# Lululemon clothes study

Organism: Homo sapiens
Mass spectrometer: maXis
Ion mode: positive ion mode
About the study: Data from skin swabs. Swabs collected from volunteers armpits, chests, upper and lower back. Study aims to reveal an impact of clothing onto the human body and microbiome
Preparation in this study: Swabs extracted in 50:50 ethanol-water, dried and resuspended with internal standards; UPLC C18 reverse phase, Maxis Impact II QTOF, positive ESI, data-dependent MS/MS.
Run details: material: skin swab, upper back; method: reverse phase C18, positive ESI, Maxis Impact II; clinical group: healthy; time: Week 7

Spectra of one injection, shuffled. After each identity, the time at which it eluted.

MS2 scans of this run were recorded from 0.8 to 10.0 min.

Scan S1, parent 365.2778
ion 365.279: 999 (C19H38N2NaO3+ precursor)
ion 307.270: 247 (C17H36N2NaO+ (loss of C2H2O2))
ion 240.232: 174 (C15H30NO+)
ion 262.215: 124
ion 126.053: 105 (C4H9NNaO2+)
ion 308.273: 52
ion 241.235: 39
ion 321.283: 38
ion 263.219: 23
ion 353.849: 22
ion 355.875: 22
ion 288.849: 20
ion 309.268: 20
ion 153.054: 19
Annotation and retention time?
[M+Na]+ of C19H38N2O3: Lauramidopropyl betaine, CCCCCCCCCCCC(=O)NCCC[N+](C)(C)CC(=O)[O-], or an isomer much like it. Confidence 0.92. It comes off at 4.6 min.
Structure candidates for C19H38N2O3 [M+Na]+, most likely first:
  Lauramidopropyl betaine, CCCCCCCCCCCC(=O)NCCC[N+](C)(C)CC(=O)[O-] 92%
  not listed 8%

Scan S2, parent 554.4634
ion 537.435: 999 (C29H61O8+ (loss of NH3))
ion 554.464: 796 (C29H64NO8+ precursor)
ion 538.441: 240
ion 89.059: 220
ion 133.087: 173
ion 134.092: 140
ion 177.111: 120
ion 85.102: 103 (C6H13+)
ion 239.139: 103
ion 357.055: 103
ion 442.778: 103
ion 338.954: 100
ion 327.198: 97 (C14H31O8+)
ion 537.023: 93
Annotation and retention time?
Ion formula C29H64NO8+; adduct and structure open. Another ion of the same compound would help confirm this. Confidence 0.93. It comes off at 7.6 min.

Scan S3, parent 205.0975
ion 188.071: 999 (C11H10NO2+ (loss of NH3))
ion 205.098: 264 (C11H13N2O2+ precursor)
ion 146.060: 190 (C9H8NO+ (loss of C2H5NO))
ion 189.075: 116
ion 159.093: 60 (C10H11N2+ (loss of CH2O2))
ion 144.080: 59 (C10H10N+ (loss of CH3NO2))
ion 170.061: 42 (C11H8NO+ (loss of H2O + NH3))
ion 190.076: 28
ion 188.113: 27
ion 187.085: 21
ion 119.069: 20
What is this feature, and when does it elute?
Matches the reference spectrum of Tryptophan. Formula C11H12N2O2, ion [M+H]+, structure NC(Cc1c[nH]c2ccccc12)C(=O)O. The isomer O=C(O)CNCc1c[nH]c2ccccc12 fits about as well. It comes off at 1.2 min.

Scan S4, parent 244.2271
ion 244.225: 999 (C14H30NO2+ precursor)
ion 227.200: 186 (C14H27O2+ (loss of NH3))
ion 226.214: 150 (C14H28NO+ (loss of H2O))
ion 173.112: 102
ion 183.169: 98
ion 225.108: 84
Annotation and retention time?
Ion C14H30NO2+, likely [M+H]+ of C14H29NO2; structure open. Confidence 0.91. It comes off at 5.3 min.
Structure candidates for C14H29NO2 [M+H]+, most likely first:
  N-lauroylethanolamine, CCCCCCCCCCCC(=O)NCCO 42%
  N-decyl-4-hydroxybutanamide, CCCCCCCCCCNC(=O)CCCO 10%
  5-hydroxy-N-(7-methyloctyl)pentanamide, CC(C)CCCCCCNC(=O)CCCCO 8%
  not listed 40%

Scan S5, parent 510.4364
ion 493.410: 999 (C27H57O7+ (loss of NH3))
ion 510.436: 960 (C27H60NO7+ precursor)
ion 133.085: 638
ion 494.409: 586 (C26H56NO7+ (loss of CH4))
ion 283.172: 419 (C12H27O7+)
ion 221.134: 335
ion 299.301: 284
ion 232.145: 232
ion 494.345: 219
ion 211.249: 206
ion 449.386: 206 (C25H53O6+ (loss of C2H7NO))
ion 127.153: 193
ion 177.110: 174
ion 387.333: 168
Identity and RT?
Ion formula C27H60NO7+; adduct and structure open. Another ion of the same compound would help confirm this. Confidence 0.96. It comes off at 7.7 min.

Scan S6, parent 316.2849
ion 280.265: 999 (C18H34NO+ (loss of 2 H2O))
ion 316.284: 317 (C18H38NO3+ precursor)
ion 298.274: 244 (C18H36NO2+ (loss of H2O))
ion 281.264: 203
ion 263.242: 111
ion 197.186: 103
ion 250.252: 101 (C17H32N+ (loss of CH6O3))
ion 260.239: 89
ion 149.059: 83
ion 198.196: 74
ion 214.217: 74 (C13H28NO+)
ion 299.279: 72
ion 97.104: 66
ion 278.248: 66
Annotation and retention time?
Ion formula C18H38NO3+; adduct and structure open. Confidence 0.92. It comes off at 4.8 min.
Structure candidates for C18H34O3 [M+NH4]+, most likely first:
  FA 18:1+1O, CCCCCCCCC1OC1CCCCCCCC(=O)O 14%
  not listed 86%

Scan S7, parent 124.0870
ion 124.087: 999 (C6H10N3+ precursor)
ion 107.060: 127 (C6H7N2+ (loss of NH3))
ion 83.061: 116 (C4H7N2+ (loss of C2H3N))
ion 103.975: 22
What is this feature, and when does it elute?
Ion formula C6H10N3+; adduct and structure open. Confidence 1.00. It comes off at 9.8 min.
